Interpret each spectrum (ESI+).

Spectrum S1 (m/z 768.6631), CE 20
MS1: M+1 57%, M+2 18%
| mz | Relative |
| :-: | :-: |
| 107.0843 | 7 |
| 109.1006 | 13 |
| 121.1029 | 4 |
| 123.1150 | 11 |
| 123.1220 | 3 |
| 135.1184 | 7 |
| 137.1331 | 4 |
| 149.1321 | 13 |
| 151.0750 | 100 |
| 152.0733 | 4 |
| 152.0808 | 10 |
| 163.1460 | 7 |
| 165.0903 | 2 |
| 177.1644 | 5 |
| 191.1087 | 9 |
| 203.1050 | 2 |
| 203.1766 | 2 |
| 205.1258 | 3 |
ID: C53H86NO2+; most likely C53H82O2 as [M+NH4]+. No structure assigned. Likely class: Prenol lipids. Retention 6.2 min.
Chance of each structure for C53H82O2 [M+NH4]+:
  18% plastochromanol 8, CC(C)=CCCC(C)=CCCC(C)=CCCC(C)=CCCC(C)=CCCC(C)=CCCC(C)=CCCC(C)=CCCC1(C)CCc2cc(O)c(C)c(C)c2O1
  12% plastoquinol-9, CC(C)=CCCC(C)=CCCC(C)=CCCC(C)=CCCC(C)=CCCC(C)=CCCC(C)=CCCC(C)=CCCC(C)=CCc1cc(O)c(C)c(C)c1O
  70% not listed
Fragment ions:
  107.0843 = C8H11+
  109.1006 = C8H13+
  123.1150 = C9H15+
  135.1184 = C10H15+
  137.1331 = C10H17+
  149.1321 = C11H17+
  151.0750 = C9H11O2+
  177.1644 = C13H21+
  191.1087 = C12H15O2+

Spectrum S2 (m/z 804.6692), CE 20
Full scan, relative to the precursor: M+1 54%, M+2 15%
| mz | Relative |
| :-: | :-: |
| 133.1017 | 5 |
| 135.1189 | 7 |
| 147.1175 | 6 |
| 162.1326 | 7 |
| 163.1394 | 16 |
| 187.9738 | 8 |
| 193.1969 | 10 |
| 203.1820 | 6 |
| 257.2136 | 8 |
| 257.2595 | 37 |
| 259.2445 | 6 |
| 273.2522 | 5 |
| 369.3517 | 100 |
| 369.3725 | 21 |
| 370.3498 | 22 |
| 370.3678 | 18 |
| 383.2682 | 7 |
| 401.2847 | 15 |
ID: Ion formula C49H90NO7+; adduct and structure open. Retention 5.9 min.
Fragment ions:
  133.1017 = C10H13+
  147.1175 = C11H15+
  193.1969 = C14H25+
  259.2445 = C19H31+
  369.3517 = C27H45+
  369.3725 = C24H49O2+
  370.3498 = C26H44N+
  370.3678 = C23H48NO2+
  401.2847 = C29H37O+

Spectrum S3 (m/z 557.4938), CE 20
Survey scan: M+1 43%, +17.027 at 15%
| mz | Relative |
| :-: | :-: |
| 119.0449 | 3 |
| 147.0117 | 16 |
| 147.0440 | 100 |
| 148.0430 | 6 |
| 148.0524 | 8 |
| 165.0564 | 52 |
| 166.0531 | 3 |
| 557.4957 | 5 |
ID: C37H65O3+; most likely C37H64O3 as [M+H]+. No structure assigned. Likely class: Cinnamic acids and derivatives. Retention 6.4 min.
Chance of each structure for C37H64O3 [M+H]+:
  49% octacosyl 3-(4-hydroxyphenyl)prop-2-enoate, CCCCCCCCCCCCCCCCCCCCCCCCCCCCOC(=O)C=Cc1ccc(O)cc1
  51% not listed
Fragment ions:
  147.0440 = C9H7O2+
  165.0564 = C9H9O3+
  557.4957 = C37H65O3+ precursor

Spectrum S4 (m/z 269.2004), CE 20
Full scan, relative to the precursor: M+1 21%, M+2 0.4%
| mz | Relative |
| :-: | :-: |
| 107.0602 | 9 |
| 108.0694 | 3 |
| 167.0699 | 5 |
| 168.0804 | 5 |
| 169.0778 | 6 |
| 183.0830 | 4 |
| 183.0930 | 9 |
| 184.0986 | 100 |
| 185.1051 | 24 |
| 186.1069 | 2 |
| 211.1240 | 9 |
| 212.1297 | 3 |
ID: 6PPD, CC(C)CC(C)Nc1ccc(Nc2ccccc2)cc1; C18H24N2, [M+H]+. No standard was run. Likely class: Organonitrogen compounds. Retention 0.6 min.
Chance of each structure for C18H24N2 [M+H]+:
  95% 6PPD, CC(C)CC(C)Nc1ccc(Nc2ccccc2)cc1
  5% not listed
Fragment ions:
  107.0602 = C6H7N2+ (loss of C12H18)
  168.0804 = C12H10N+ (loss of C6H15N)
  169.0778 = C11H9N2+ (loss of C7H16)
  183.0930 = C12H11N2+ (loss of C6H14)
  211.1240 = C14H15N2+ (*C(C)Nc1ccc(Nc2ccccc2)cc1)

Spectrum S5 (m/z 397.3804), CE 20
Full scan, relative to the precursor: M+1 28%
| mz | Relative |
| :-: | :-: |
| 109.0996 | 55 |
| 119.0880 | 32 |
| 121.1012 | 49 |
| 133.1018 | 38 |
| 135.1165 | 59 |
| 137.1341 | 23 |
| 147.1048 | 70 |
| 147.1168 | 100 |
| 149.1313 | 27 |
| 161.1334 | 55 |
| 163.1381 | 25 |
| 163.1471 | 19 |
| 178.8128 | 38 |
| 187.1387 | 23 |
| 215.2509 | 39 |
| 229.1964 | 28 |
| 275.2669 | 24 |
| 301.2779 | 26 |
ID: Ion formula C29H49+; adduct and structure open. May be an in-source fragment. Retention 6.2 min.
Fragment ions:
  109.0996 = C8H13+
  121.1012 = C9H13+
  133.1018 = C10H13+
  135.1165 = C10H15+
  137.1341 = C10H17+
  147.1168 = C11H15+
  149.1313 = C11H17+
  161.1334 = C12H17+
  163.1471 = C12H19+
  229.1964 = C17H25+ (loss of C12H24)

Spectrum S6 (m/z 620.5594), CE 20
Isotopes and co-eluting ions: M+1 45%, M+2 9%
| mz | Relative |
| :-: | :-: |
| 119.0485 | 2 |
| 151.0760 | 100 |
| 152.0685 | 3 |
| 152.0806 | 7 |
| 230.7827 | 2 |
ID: C39H74NO4+; most likely C39H70O4 as [M+NH4]+. No structure assigned. Likely class: Phenols. Retention 6.5 min.
Chance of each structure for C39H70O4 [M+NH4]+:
  15% CCCCCCCCCCCCCCCCCCCCCCCCCCCCCC(=O)OCCc1ccc(OC)c(O)c1 (in silico)
  5% CCCCCCCCCCCCCCCCCCCCCCCCCCCCCC(=O)OCCc1ccc(O)c(OC)c1 (in silico)
  80% not listed
Fragment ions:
  151.0760 = C9H11O2+

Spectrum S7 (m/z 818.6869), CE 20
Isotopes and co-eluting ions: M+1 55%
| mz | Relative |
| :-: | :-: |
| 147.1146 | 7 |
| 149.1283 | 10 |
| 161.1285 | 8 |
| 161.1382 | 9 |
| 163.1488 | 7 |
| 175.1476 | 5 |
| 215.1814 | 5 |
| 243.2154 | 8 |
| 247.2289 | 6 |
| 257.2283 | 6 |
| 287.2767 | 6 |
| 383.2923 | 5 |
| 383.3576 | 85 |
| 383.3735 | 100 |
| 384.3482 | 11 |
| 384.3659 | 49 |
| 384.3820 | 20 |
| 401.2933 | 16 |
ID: Ion formula C50H92NO7+; adduct and structure open. Likely class: Steroids and steroid derivatives. Retention 6.0 min.
Fragment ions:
  163.1488 = C12H19+
  175.1476 = C13H19+
  215.1814 = C16H23+
  257.2283 = C19H29+
  383.2923 = C26H39O2+
  384.3482 = C23H46NO3+
  384.3659 = C27H46N+
  384.3820 = C24H50NO2+

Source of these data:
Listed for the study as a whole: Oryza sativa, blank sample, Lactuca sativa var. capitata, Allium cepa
Acquired on: Waters Xevo G2 Q-Tof
This injection: cultivar: Fresh red; growth med: soil (promix and vermiculite); tissue: leaf, stem; organism: Allium cepa
Dataset: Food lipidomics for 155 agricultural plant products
